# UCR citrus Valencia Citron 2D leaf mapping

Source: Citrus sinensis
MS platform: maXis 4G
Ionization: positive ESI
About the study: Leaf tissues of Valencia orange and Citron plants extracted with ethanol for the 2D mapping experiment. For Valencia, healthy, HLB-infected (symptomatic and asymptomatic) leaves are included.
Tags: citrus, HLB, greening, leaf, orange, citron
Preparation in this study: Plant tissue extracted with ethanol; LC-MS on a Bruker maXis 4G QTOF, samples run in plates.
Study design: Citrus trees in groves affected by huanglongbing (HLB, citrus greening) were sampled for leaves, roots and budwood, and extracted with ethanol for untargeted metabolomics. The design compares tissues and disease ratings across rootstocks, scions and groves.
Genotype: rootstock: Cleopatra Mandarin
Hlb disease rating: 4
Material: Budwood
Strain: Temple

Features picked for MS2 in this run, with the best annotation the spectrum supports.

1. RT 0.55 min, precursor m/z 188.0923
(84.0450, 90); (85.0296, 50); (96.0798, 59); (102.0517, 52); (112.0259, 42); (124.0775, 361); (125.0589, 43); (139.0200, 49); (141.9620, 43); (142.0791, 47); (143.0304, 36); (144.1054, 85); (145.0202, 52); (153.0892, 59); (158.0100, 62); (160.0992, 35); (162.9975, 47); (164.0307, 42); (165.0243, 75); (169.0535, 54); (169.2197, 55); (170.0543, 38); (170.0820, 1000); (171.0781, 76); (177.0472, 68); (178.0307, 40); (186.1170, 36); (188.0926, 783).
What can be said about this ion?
Ion C8H14NO4+, likely [M+H]+ of C8H13NO4; structure open.
Peak assignments: 188.0926 precursor | 170.0820 C8H12NO3+ (H2O lost) | 85.0296 C4H5O2+ (C4H9NO2 lost) | 84.0450 C4H6NO+ (C4H8O3 lost)

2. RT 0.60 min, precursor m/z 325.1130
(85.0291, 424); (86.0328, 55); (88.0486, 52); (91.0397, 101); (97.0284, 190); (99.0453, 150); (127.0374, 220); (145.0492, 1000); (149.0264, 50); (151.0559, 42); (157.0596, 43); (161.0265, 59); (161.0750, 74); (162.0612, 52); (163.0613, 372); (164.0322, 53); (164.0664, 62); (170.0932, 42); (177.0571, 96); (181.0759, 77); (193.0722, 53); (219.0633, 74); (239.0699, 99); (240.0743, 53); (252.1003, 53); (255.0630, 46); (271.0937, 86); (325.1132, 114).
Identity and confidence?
Composition C12H21O10+; not identified further.
Peak assignments: 325.1132 precursor | 193.0722 C7H13O6+ (C5H8O4 lost) | 163.0613 C6H11O5+ (C6H10O5 lost) | 145.0492 C6H9O4+ (C6H12O6 lost) | 99.0453 C5H7O2+ | 97.0284 C5H5O2+ | 91.0397 C3H7O3+ | 85.0291 C4H5O2+

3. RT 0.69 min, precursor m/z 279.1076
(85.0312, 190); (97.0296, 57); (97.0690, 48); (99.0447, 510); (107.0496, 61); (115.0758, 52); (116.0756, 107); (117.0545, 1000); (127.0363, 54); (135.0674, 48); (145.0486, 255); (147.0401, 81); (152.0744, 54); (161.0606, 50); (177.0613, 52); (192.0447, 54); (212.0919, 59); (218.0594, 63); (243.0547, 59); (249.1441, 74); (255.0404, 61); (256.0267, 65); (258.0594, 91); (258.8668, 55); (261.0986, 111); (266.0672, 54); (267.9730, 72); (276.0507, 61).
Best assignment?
Composition C11H19O8+; not identified further.
Ranked candidates for C11H18O8 [M+H]+: Tuliposide A, C=C(CCO)C(=O)OC1OC(CO)C(O)C(O)C1O, p=0.10 | C=C(C(=O)OCC1OC(O)C(O)C(O)C1O)C(C)O, p=0.05 | not listed, p=0.85
Peak assignments: 261.0986 C11H17O7+ (H2O lost) | 161.0606 C10H9O2+ (CH10O6 lost) | 117.0545 C5H9O3+ (C6H10O5 lost) | 115.0758 C6H11O2+ (C5H8O6 lost) | 107.0496 C7H7O+ (C4H12O7 lost) | 99.0447 C5H7O2+ (C6H12O6 lost) | 97.0296 C5H5O2+ (C6H14O6 lost)

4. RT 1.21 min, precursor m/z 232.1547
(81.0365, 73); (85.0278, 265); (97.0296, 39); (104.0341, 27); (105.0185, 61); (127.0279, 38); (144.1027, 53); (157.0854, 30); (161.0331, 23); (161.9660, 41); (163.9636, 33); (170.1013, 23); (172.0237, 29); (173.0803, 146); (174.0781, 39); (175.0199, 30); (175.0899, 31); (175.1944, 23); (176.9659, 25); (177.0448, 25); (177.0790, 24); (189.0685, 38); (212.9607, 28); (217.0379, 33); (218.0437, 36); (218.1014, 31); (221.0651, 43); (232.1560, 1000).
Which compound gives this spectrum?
Lipid: CAR 4:0 (C11H21NO4, [M+H]+).
Peak assignments: 232.1560 precursor | 144.1027 C7H14NO2+ (C4H8O2 lost) | 105.0185 C3H5O4+ (C8H17N lost) | 104.0341 C3H6NO3+ (C8H16O lost) | 97.0296 C5H5O2+ (C6H17NO2 lost) | 85.0278 C4H5O2+ (C7H17NO2 lost)

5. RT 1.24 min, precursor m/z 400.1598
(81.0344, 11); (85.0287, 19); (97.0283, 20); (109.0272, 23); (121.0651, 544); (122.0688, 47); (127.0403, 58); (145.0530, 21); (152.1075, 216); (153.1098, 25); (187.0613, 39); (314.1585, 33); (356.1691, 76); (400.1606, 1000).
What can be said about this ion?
Ion C18H26NO9+, likely [M+H]+ of C18H25NO9; structure open.
Ranked candidates for C18H25NO9 [M+H]+: CNCCc1ccc(OC2OC(COC(=O)CC(=O)O)C(O)C(O)C2O)cc1 (in silico), p=0.22 | not listed, p=0.78
Peak assignments: 400.1606 precursor | 187.0613 C8H11O5+ | 152.1075 C9H14NO+ | 127.0403 C6H7O3+ | 121.0651 C8H9O+
